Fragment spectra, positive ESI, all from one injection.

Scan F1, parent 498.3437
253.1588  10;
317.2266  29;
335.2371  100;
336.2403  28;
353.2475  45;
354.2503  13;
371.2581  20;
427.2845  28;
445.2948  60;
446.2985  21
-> Likely formula C27H44O7 ([M+NH4]+, ion C27H48NO7+). Likely class: Steroids and steroid derivatives. (p = 0.93). Observed at 7.0 min.
Peak formulas, by exact mass: m/z 253.1588 C18H21O+; m/z 335.2371 C24H31O+; m/z 353.2475 C24H33O2+; m/z 371.2581 C24H35O3+; m/z 427.2845 C27H39O4+ loss of H9NO3; m/z 445.2948 C27H41O5+ loss of 2 H2O + NH3
Possible structures for C27H44O7 [M+NH4]+ (probability): CC(CCC(=O)OCC(O)CO)C1CCC2C3C(=O)CC4CC(O)CCC4(C)C3CC(O)C12C (in silico): 20%; not listed: 80%

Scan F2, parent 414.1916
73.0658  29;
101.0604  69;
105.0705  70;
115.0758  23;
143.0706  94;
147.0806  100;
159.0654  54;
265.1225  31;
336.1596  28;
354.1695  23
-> The ion is C23H28NO6+. (p = 0.96). Observed at 8.0 min.
Peak formulas, by exact mass: m/z 73.0658 C4H9O+; m/z 101.0604 C5H9O2+; m/z 105.0705 C8H9+; m/z 115.0758 C6H11O2+; m/z 147.0806 C10H11O+; m/z 159.0654 C7H11O4+; m/z 265.1225 C18H17O2+; m/z 336.1596 C21H22NO3+ loss of C2H6O3; m/z 354.1695 C21H24NO4+ loss of C2H4O2

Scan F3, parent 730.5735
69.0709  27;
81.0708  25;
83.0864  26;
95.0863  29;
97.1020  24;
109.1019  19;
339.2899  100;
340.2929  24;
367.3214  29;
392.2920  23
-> The ion is C41H81NO7P+. Likely class: Glycerophospholipids. (p = 1.00). Observed at 9.6 min.
Peak formulas, by exact mass: m/z 69.0709 C5H9+; m/z 81.0708 C6H9+; m/z 83.0864 C6H11+; m/z 95.0863 C7H11+; m/z 97.1020 C7H13+; m/z 109.1019 C8H13+; m/z 339.2899 C21H39O3+; m/z 367.3214 C23H43O3+; m/z 392.2920 C20H43NO4P+

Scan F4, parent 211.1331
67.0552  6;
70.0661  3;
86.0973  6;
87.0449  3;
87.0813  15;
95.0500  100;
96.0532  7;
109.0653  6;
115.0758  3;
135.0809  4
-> The ion is C12H19O3+. (p = 0.91). Observed at 8.3 min.
Peak formulas, by exact mass: m/z 67.0552 C5H7+; m/z 87.0813 C5H11O+; m/z 95.0500 C6H7O+; m/z 109.0653 C7H9O+; m/z 135.0809 C9H11O+ loss of C3H8O2

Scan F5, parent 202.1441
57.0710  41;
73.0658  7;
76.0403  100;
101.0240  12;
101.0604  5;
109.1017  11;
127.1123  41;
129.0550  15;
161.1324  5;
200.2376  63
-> Likely formula C10H19NO3 ([M+H]+, ion C10H20NO3+). (p = 1.00). Observed at 7.0 min.
Peak formulas, by exact mass: m/z 57.0710 C4H9+; m/z 73.0658 C4H9O+; m/z 76.0403 C2H6NO2+; m/z 101.0240 C4H5O3+; m/z 101.0604 C5H9O2+; m/z 109.1017 C8H13+ loss of C2H7NO3; m/z 127.1123 C8H15O+ loss of C2H5NO2; m/z 129.0550 C6H9O3+ loss of C4H11N

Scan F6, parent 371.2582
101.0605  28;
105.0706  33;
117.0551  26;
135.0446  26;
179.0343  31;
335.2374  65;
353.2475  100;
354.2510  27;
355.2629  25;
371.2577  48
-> The ion is C24H35O3+. Likely class: Steroids and steroid derivatives. (p = 1.00). Observed at 8.1 min.
Peak formulas, by exact mass: m/z 101.0605 C5H9O2+; m/z 105.0706 C8H9+; m/z 117.0551 C5H9O3+; m/z 135.0446 C8H7O2+; m/z 335.2374 C24H31O+ loss of 2 H2O; m/z 353.2475 C24H33O2+ loss of H2O; m/z 371.2577 C24H35O3+ (precursor)

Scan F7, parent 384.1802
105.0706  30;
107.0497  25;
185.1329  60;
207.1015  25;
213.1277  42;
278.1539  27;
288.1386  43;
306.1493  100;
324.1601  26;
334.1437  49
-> The ion is C22H26NO5+. (p = 0.97). Observed at 9.1 min.
Peak formulas, by exact mass: m/z 105.0706 C8H9+; m/z 107.0497 C7H7O+; m/z 185.1329 C14H17+; m/z 207.1015 C12H15O3+; m/z 213.1277 C15H17O+; m/z 278.1539 C19H20NO+; m/z 288.1386 C20H18NO+ loss of C2H8O4; m/z 306.1493 C20H20NO2+ loss of C2H6O3; m/z 324.1601 C20H22NO3+ loss of C2H4O2; m/z 334.1437 C21H20NO3+ loss of CH6O2

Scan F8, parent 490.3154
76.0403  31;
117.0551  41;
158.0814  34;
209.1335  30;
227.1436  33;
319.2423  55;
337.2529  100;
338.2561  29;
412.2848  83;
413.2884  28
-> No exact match. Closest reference: glycocholic acid, CC(CCC(=O)NCC(=O)O)C1CCC2C3C(O)CC4CC(O)CCC4(C)C3CC(O)C12C ([M+H-H2O]+ 448.3057), shifted by +42.0106 (+C2H2O). 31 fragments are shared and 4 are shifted. Ion formula C28H44NO6+. The formula is firmer than the structure. Observed at 9.5 min.
Peak formulas, by exact mass: m/z 76.0403 C2H6NO2+; m/z 158.0814 C7H12NO3+; m/z 209.1335 C16H17+; m/z 227.1436 C16H19O+; m/z 337.2529 C24H33O+; m/z 412.2848 C26H38NO3+ loss of C2H6O3

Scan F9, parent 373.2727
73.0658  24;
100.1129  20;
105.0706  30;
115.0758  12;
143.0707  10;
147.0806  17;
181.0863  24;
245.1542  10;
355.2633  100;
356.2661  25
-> The ion is C24H37O3+. Likely class: Steroids and steroid derivatives. (p = 1.00). Observed at 9.5 min.
Peak formulas, by exact mass: m/z 73.0658 C4H9O+; m/z 105.0706 C8H9+; m/z 115.0758 C6H11O2+; m/z 147.0806 C10H11O+; m/z 181.0863 C10H13O3+; m/z 245.1542 C16H21O2+; m/z 355.2633 C24H35O2+ loss of H2O

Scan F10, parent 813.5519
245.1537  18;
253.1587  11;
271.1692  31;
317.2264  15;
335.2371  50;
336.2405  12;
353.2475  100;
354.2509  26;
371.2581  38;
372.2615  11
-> The ion is C48H77O10+. Likely class: Steroids and steroid derivatives. (p = 1.00). Observed at 7.9 min.
Peak formulas, by exact mass: m/z 245.1537 C16H21O2+; m/z 253.1587 C18H21O+; m/z 271.1692 C18H23O2+; m/z 317.2264 C24H29+; m/z 335.2371 C24H31O+; m/z 353.2475 C24H33O2+; m/z 371.2581 C24H35O3+
Possible structures for C24H38O5 [2M+H]+ (probability): 3-alpha-7-beta-12-keto, CC(CCC(=O)O)C1CCC2C3C(O)CC4CC(O)CCC4(C)C3CC(=O)C12C: 30%; not listed: 70%

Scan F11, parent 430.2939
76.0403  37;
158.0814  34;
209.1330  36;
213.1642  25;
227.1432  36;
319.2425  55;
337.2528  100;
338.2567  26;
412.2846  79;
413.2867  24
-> The ion is C26H40NO4+. Likely class: Steroids and steroid derivatives. (p = 1.00). Observed at 7.3 min.
Peak formulas, by exact mass: m/z 76.0403 C2H6NO2+; m/z 158.0814 C7H12NO3+; m/z 209.1330 C16H17+; m/z 213.1642 C16H21+; m/z 227.1432 C16H19O+; m/z 319.2425 C24H31+; m/z 337.2528 C24H33O+ loss of C2H7NO3; m/z 412.2846 C26H38NO3+ loss of H2O

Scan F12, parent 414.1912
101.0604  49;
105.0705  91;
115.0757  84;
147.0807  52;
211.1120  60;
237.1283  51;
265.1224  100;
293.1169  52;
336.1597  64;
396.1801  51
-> Likely formula C23H27NO6 ([M+H]+, ion C23H28NO6+). (p = 0.83). Observed at 8.4 min.
Peak formulas, by exact mass: m/z 101.0604 C5H9O2+; m/z 105.0705 C8H9+; m/z 115.0757 C6H11O2+; m/z 147.0807 C10H11O+; m/z 211.1120 C15H15O+; m/z 237.1283 C17H17O+; m/z 265.1224 C18H17O2+; m/z 293.1169 C19H17O3+; m/z 336.1597 C21H22NO3+ loss of C2H6O3; m/z 396.1801 C23H26NO5+ loss of H2O

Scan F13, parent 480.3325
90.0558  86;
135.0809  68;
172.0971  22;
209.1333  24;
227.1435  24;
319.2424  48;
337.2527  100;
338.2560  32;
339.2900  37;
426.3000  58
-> Level 3: C27H45NO6 | [M+H]+ | Ala-CA or isomer | CC(NC(=O)CCC(C)C1CCC2C3C(O)CC4CC(O)CCC4(C)C3CC(O)C12C)C(=O)O. Observed at 8.3 min.
Peak formulas, by exact mass: m/z 90.0558 C3H8NO2+; m/z 172.0971 C8H14NO3+; m/z 209.1333 C16H17+; m/z 227.1435 C16H19O+; m/z 319.2424 C24H31+; m/z 337.2527 C24H33O+; m/z 426.3000 C27H40NO3+ loss of 3 H2O

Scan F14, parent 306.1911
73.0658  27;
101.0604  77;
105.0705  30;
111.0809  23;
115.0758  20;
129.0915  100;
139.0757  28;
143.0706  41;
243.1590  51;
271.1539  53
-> Likely formula C14H24O6 ([M+NH4]+, ion C14H28NO6+). (p = 0.97). Observed at 8.2 min.
Peak formulas, by exact mass: m/z 73.0658 C4H9O+; m/z 101.0604 C5H9O2+; m/z 105.0705 C8H9+; m/z 111.0809 C7H11O+; m/z 115.0758 C6H11O2+; m/z 129.0915 C7H13O2+; m/z 139.0757 C8H11O2+; m/z 243.1590 C13H23O4+ loss of CH5NO2; m/z 271.1539 C14H23O5+ loss of H2O + NH3

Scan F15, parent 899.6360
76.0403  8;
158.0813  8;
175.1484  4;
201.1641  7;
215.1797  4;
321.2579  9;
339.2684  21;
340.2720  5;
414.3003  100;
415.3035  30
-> The ion is C52H87N2O10+. Likely class: Steroids and steroid derivatives. (p = 1.00). Observed at 9.1 min.
Peak formulas, by exact mass: m/z 76.0403 C2H6NO2+; m/z 158.0813 C7H12NO3+; m/z 175.1484 C13H19+; m/z 201.1641 C15H21+; m/z 321.2579 C24H33+; m/z 339.2684 C24H35O+; m/z 414.3003 C26H40NO3+
Possible structures for C26H43NO5 [2M+H]+ (probability): Glycoursodeoxycholic acid, CC(CCC(=O)NCC(=O)O)C1CCC2C3C(O)CC4CC(O)CCC4(C)C3CCC12C: 30%; glycodeoxycholic acid, CC(CCC(=O)NCC(=O)O)C1CCC2C3CCC4CC(O)CCC4(C)C3CC(O)C12C: 6%; Glycohyodeoxycholic acid, CC(CCC(=O)NCC(=O)O)C1CCC2C3CC(O)C4CC(O)CCC4(C)C3CCC12C: 5%; not listed: 59%

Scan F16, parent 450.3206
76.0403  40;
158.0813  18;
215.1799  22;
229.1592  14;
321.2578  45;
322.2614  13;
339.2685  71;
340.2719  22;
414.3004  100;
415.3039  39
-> Glycoursodeoxycholic acid, CC(CCC(=O)NCC(=O)O)C1CCC2C3C(O)CC4CC(O)CCC4(C)C3CCC12C or a close isomer (C26H43NO5, [M+H]+). Likely class: Steroids and steroid derivatives. (p = 0.96). Observed at 9.5 min.
Peak formulas, by exact mass: m/z 76.0403 C2H6NO2+; m/z 158.0813 C7H12NO3+; m/z 215.1799 C16H23+; m/z 229.1592 C16H21O+; m/z 321.2578 C24H33+; m/z 339.2685 C24H35O+; m/z 414.3004 C26H40NO3+ loss of 2 H2O
Possible structures for C26H43NO5 [M+H]+ (probability): Glycoursodeoxycholic acid, CC(CCC(=O)NCC(=O)O)C1CCC2C3C(O)CC4CC(O)CCC4(C)C3CCC12C: 35%; glycodeoxycholic acid, CC(CCC(=O)NCC(=O)O)C1CCC2C3CCC4CC(O)CCC4(C)C3CC(O)C12C: 10%; Glycohyodeoxycholic acid, CC(CCC(=O)NCC(=O)O)C1CCC2C3CC(O)C4CC(O)CCC4(C)C3CCC12C: 5%; not listed: 50%

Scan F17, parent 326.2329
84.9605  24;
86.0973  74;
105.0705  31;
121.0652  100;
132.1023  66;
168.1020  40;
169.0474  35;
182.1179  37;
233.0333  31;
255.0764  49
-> Likely formula C18H31NO4 ([M+H]+, ion C18H32NO4+). Likely class: Carboxylic acids and derivatives. (p = 0.91). Observed at 7.8 min.
Peak formulas, by exact mass: m/z 86.0973 C5H12N+; m/z 105.0705 C8H9+; m/z 121.0652 C8H9O+; m/z 132.1023 C6H14NO2+; m/z 168.1020 C9H14NO2+; m/z 182.1179 C10H16NO2+

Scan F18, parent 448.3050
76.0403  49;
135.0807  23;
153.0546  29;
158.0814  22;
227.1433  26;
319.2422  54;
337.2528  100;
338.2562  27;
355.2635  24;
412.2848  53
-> The ion is C26H42NO5+. Likely class: Steroids and steroid derivatives. (p = 1.00). Observed at 8.1 min.
Peak formulas, by exact mass: m/z 76.0403 C2H6NO2+; m/z 135.0807 C9H11O+; m/z 153.0546 C8H9O3+; m/z 158.0814 C7H12NO3+; m/z 227.1433 C16H19O+; m/z 319.2422 C24H31+; m/z 337.2528 C24H33O+; m/z 355.2635 C24H35O2+ loss of C2H7NO3; m/z 412.2848 C26H38NO3+ loss of 2 H2O

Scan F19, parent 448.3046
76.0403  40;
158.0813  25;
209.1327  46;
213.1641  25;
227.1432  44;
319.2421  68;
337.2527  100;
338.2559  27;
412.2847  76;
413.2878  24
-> C26H43NO6, seen as [M+H-H2O]+. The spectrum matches glycocholic acid, CC(CCC(=O)NCC(=O)O)C1CCC2C3C(O)CC4CC(O)CCC4(C)C3CC(O)C12C (MSI level 2). Class: Lipids and lipid-like molecules > Steroids and steroid derivatives. Observed at 9.2 min.
Peak formulas, by exact mass: m/z 158.0813 C7H12NO3+ (piece *C(C)CCC(=O)NCC(=O)O); m/z 209.1327 C16H17+; m/z 213.1641 C16H21+; m/z 227.1432 C16H19O+; m/z 319.2421 C24H31+; m/z 337.2527 C24H33O+; m/z 412.2847 C26H38NO3+ loss of 2 H2O

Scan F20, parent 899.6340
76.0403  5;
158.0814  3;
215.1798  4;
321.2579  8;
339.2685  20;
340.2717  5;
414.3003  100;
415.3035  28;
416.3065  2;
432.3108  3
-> The ion is C52H87N2O10+. Likely class: Steroids and steroid derivatives. (p = 1.00). Observed at 9.4 min.
Peak formulas, by exact mass: m/z 76.0403 C2H6NO2+; m/z 321.2579 C24H33+; m/z 339.2685 C24H35O+; m/z 414.3003 C26H40NO3+
Possible structures for C26H43NO5 [2M+H]+ (probability): glycodeoxycholic acid, CC(CCC(=O)NCC(=O)O)C1CCC2C3CCC4CC(O)CCC4(C)C3CC(O)C12C: 30%; Glycoursodeoxycholic acid, CC(CCC(=O)NCC(=O)O)C1CCC2C3C(O)CC4CC(O)CCC4(C)C3CCC12C: 29%; Glycohyodeoxycholic acid, CC(CCC(=O)NCC(=O)O)C1CCC2C3CC(O)C4CC(O)CCC4(C)C3CCC12C: 4%; not listed: 37%

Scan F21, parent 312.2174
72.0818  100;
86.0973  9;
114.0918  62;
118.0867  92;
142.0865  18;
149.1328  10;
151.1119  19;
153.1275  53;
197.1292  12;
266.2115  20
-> Likely formula C17H29NO4 ([M+H]+, ion C17H30NO4+). Likely class: Carboxylic acids and derivatives. (p = 0.94). Observed at 8.5 min.
Peak formulas, by exact mass: m/z 72.0818 C4H10N+; m/z 86.0973 C5H12N+; m/z 114.0918 C6H12NO+; m/z 118.0867 C5H12NO2+; m/z 142.0865 C7H12NO2+; m/z 149.1328 C11H17+; m/z 151.1119 C10H15O+; m/z 153.1275 C10H17O+; m/z 266.2115 C16H28NO2+ loss of CH2O2
Possible structures for C17H29NO4 [M+H]+ (probability): CCCCCC1C(=O)CCC1CC(=O)NC(C(=O)O)C(C)C (in silico): 19%; not listed: 81%

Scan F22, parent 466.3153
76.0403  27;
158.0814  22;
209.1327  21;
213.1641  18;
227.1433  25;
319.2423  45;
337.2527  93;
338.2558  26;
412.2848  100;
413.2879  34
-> Formula C26H43NO6, ion [M+H]+. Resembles glycocholic acid (CC(CCC(=O)NCC(=O)O)C1CCC2C3C(O)CC4CC(O)CCC4(C)C3CC(O)C12C) but not peak for peak; possibly an isomer. (Lipids and lipid-like molecules / Steroids and steroid derivatives). Observed at 7.3 min.
Peak formulas, by exact mass: m/z 76.0403 C2H6NO2+; m/z 158.0814 C7H12NO3+; m/z 209.1327 C16H17+; m/z 213.1641 C16H21+; m/z 227.1433 C16H19O+; m/z 319.2423 C24H31+; m/z 337.2527 C24H33O+; m/z 412.2848 C26H38NO3+ loss of 3 H2O

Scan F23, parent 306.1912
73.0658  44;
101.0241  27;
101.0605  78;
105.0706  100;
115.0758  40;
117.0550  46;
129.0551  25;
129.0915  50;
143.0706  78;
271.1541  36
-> Likely formula C14H24O6 ([M+NH4]+, ion C14H28NO6+). (p = 0.94). Observed at 7.6 min.
Peak formulas, by exact mass: m/z 73.0658 C4H9O+; m/z 101.0241 C4H5O3+; m/z 101.0605 C5H9O2+; m/z 105.0706 C8H9+; m/z 115.0758 C6H11O2+; m/z 117.0550 C5H9O3+; m/z 129.0551 C6H9O3+; m/z 129.0915 C7H13O2+; m/z 271.1541 C14H23O5+ loss of H2O + NH3

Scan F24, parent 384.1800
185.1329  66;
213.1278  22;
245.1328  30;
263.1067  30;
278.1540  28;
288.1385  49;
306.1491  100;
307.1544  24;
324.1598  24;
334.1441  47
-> The ion is C22H26NO5+. (p = 0.97). Observed at 9.6 min.
Peak formulas, by exact mass: m/z 185.1329 C14H17+; m/z 213.1278 C15H17O+; m/z 245.1328 C19H17+; m/z 263.1067 C18H15O2+; m/z 278.1540 C19H20NO+; m/z 288.1385 C20H18NO+ loss of C2H8O4; m/z 306.1491 C20H20NO2+ loss of C2H6O3; m/z 324.1598 C20H22NO3+ loss of C2H4O2; m/z 334.1441 C21H20NO3+ loss of CH6O2

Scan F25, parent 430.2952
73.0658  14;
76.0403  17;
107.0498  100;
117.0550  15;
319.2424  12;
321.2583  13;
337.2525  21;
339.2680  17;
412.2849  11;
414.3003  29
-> The ion is C26H40NO4+. (p = 0.98). Observed at 8.2 min.
Peak formulas, by exact mass: m/z 73.0658 C4H9O+; m/z 76.0403 C2H6NO2+; m/z 107.0498 C7H7O+; m/z 117.0550 C5H9O3+; m/z 319.2424 C24H31+; m/z 321.2583 C24H33+; m/z 337.2525 C24H33O+ loss of C2H7NO3; m/z 339.2680 C24H35O+ loss of C2H5NO3; m/z 412.2849 C26H38NO3+ loss of H2O

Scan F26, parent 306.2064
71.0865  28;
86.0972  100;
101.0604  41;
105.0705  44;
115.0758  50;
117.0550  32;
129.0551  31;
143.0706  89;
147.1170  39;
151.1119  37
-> The ion is C18H28NO3+. Likely class: Carboxylic acids and derivatives. (p = 1.00). Observed at 8.7 min.
Peak formulas, by exact mass: m/z 71.0865 C5H11+; m/z 86.0972 C5H12N+; m/z 101.0604 C5H9O2+; m/z 105.0705 C8H9+; m/z 115.0758 C6H11O2+; m/z 117.0550 C5H9O3+; m/z 129.0551 C6H9O3+; m/z 147.1170 C11H15+; m/z 151.1119 C10H15O+

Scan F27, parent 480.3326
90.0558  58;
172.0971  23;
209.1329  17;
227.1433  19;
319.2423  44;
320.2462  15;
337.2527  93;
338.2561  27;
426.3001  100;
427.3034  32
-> Formula C27H45NO6, ion [M+H]+. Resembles Ala-CA (CC(NC(=O)CCC(C)C1CCC2C3C(O)CC4CC(O)CCC4(C)C3CC(O)C12C)C(=O)O) but not peak for peak; possibly an isomer. Observed at 7.8 min.
Peak formulas, by exact mass: m/z 90.0558 C3H8NO2+; m/z 172.0971 C8H14NO3+; m/z 209.1329 C16H17+; m/z 227.1433 C16H19O+; m/z 319.2423 C24H31+; m/z 337.2527 C24H33O+; m/z 426.3001 C27H40NO3+ loss of 3 H2O

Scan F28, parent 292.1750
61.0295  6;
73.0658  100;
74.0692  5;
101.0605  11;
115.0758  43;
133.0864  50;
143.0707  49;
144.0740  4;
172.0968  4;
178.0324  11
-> Likely formula C13H22O6 ([M+NH4]+, ion C13H26NO6+). Likely class: Carboxylic acids and derivatives. (p = 0.98). Observed at 9.0 min.
Peak formulas, by exact mass: m/z 61.0295 C2H5O2+; m/z 73.0658 C4H9O+; m/z 101.0605 C5H9O2+; m/z 115.0758 C6H11O2+; m/z 133.0864 C6H13O3+; m/z 172.0968 C8H14NO3+

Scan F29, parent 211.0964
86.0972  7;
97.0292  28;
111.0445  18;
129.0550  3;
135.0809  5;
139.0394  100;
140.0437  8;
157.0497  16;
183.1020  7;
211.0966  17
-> The ion is C11H15O4+. (p = 1.00). Observed at 9.0 min.
Peak formulas, by exact mass: m/z 97.0292 C5H5O2+; m/z 111.0445 C6H7O2+; m/z 135.0809 C9H11O+ loss of C2H4O3; m/z 139.0394 C7H7O3+ loss of C4H8O; m/z 157.0497 C7H9O4+ loss of C4H6; m/z 183.1020 C10H15O3+ loss of CO; m/z 211.0966 C11H15O4+ (precursor)

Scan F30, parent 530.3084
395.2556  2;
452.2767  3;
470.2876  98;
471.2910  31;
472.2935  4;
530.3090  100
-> Likely formula C28H45NO7 ([M+Na]+, ion C28H45NNaO7+). Likely class: Steroids and steroid derivatives. (p = 0.98). Observed at 9.2 min.
Peak formulas, by exact mass: m/z 470.2876 C26H41NNaO5+ loss of C2H4O2; m/z 530.3090 C28H45NNaO7+ (precursor)

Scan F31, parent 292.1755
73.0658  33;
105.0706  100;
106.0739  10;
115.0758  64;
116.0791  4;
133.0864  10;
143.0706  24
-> Likely formula C13H22O6 ([M+NH4]+, ion C13H26NO6+). Likely class: Carboxylic acids and derivatives. (p = 0.94). Observed at 9.9 min.
Peak formulas, by exact mass: m/z 73.0658 C4H9O+; m/z 105.0706 C8H9+; m/z 115.0758 C6H11O2+; m/z 133.0864 C6H13O3+

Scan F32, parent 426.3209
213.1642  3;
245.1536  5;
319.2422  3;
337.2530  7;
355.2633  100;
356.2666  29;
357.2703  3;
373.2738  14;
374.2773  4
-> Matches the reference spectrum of cholic acid. Formula C24H40O5, ion [M+NH4]+, structure CC(CCC(=O)O)C1CCC2C3C(O)CC4CC(O)CCC4(C)C3CC(O)C12C. Belongs to Lipids and lipid-like molecules > Steroids and steroid derivatives. Observed at 9.0 min.
Peak formulas, by exact mass: m/z 213.1642 C16H21+; m/z 337.2530 C24H33O+ loss of H11NO4; m/z 355.2633 C24H35O2+ loss of H9NO3

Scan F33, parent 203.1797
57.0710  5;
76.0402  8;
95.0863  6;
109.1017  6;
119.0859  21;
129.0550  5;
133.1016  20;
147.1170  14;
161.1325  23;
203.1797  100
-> The ion is C15H23+. (p = 0.99). Observed at 7.1 min.
Peak formulas, by exact mass: m/z 57.0710 C4H9+; m/z 95.0863 C7H11+; m/z 109.1017 C8H13+ loss of C7H10; m/z 119.0859 C9H11+ loss of C6H12; m/z 133.1016 C10H13+ loss of C5H10; m/z 147.1170 C11H15+ loss of C4H8; m/z 161.1325 C12H17+ loss of C3H6; m/z 203.1797 C15H23+ (precursor)

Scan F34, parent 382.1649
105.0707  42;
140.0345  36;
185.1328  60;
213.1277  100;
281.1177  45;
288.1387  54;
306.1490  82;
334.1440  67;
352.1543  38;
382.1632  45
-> The ion is C22H24NO5+. (p = 1.00). Observed at 9.2 min.
Peak formulas, by exact mass: m/z 105.0707 C8H9+; m/z 140.0345 C6H6NO3+; m/z 185.1328 C14H17+; m/z 213.1277 C15H17O+; m/z 281.1177 C18H17O3+; m/z 288.1387 C20H18NO+ loss of C2H6O4; m/z 306.1490 C20H20NO2+ loss of C2H4O3; m/z 334.1440 C21H20NO3+ loss of CH4O2; m/z 352.1543 C21H22NO4+ loss of CH2O; m/z 382.1632 C22H24NO5+ (precursor)

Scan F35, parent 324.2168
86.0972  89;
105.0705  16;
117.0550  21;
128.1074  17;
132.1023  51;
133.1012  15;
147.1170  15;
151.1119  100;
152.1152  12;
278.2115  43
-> Level 3: C18H29NO4 | [M+H]+ | JA-L-Ile or isomer | CCC=CCC1C(=O)CCC1CC(=O)NC(C(=O)O)C(C)CC. Compound class: Carboxylic acids and derivatives. Observed at 8.7 min.
Peak formulas, by exact mass: m/z 86.0972 C5H12N+; m/z 105.0705 C8H9+; m/z 128.1074 C7H14NO+; m/z 132.1023 C6H14NO2+; m/z 133.1012 C10H13+; m/z 147.1170 C11H15+; m/z 151.1119 C10H15O+; m/z 278.2115 C17H28NO2+ loss of CH2O2

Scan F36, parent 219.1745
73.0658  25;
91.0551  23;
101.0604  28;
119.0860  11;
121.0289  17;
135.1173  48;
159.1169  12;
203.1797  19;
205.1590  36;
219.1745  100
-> The ion is C15H23O+. (p = 1.00). Observed at 7.6 min.
Peak formulas, by exact mass: m/z 73.0658 C4H9O+; m/z 91.0551 C7H7+; m/z 119.0860 C9H11+; m/z 135.1173 C10H15+ loss of C5H8O; m/z 159.1169 C12H15+ loss of C3H8O; m/z 205.1590 C14H21O+ loss of CH2; m/z 219.1745 C15H23O+ (precursor)
Possible structures for C15H24O2 [M+H-H2O]+ (probability): 2,6-di-tert-butyl-4-methoxyphenol, COc1cc(C(C)(C)C)c(O)c(C(C)(C)C)c1: 12%; 3,5-Di-tert-butyl-4-hydroxybenzyl alcohol, CC(C)(C)c1cc(CO)cc(C(C)(C)C)c1O: 10%; not listed: 78%

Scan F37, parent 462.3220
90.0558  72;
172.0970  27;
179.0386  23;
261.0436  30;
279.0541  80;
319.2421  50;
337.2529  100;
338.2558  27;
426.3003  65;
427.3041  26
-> The ion is C27H44NO5+. Likely class: Steroids and steroid derivatives. (p = 0.99). Observed at 7.8 min.
Peak formulas, by exact mass: m/z 90.0558 C3H8NO2+; m/z 172.0970 C8H14NO3+; m/z 319.2421 C24H31+; m/z 337.2529 C24H33O+; m/z 426.3003 C27H40NO3+ loss of 2 H2O

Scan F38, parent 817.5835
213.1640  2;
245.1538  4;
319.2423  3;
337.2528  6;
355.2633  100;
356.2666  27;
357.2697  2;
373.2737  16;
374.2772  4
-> The ion is C48H81O10+. Likely class: Steroids and steroid derivatives. (p = 1.00). Observed at 8.9 min.
Peak formulas, by exact mass: m/z 245.1538 C16H21O2+; m/z 337.2528 C24H33O+; m/z 355.2633 C24H35O2+; m/z 373.2737 C24H37O3+
Possible structures for C24H40O5 [2M+H]+ (probability): cholic acid, CC(CCC(=O)O)C1CCC2C3C(O)CC4CC(O)CCC4(C)C3CC(O)C12C: 30%; not listed: 70%

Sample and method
Organism or sample type: Fusarium fujikuroi
Acquired on: Q Exactive
This injection: material: culture extract; medium: high-nitrogen ICI medium (60 mM NH4NO3); treatment: unconditioned medium control
Data set: Fusarium
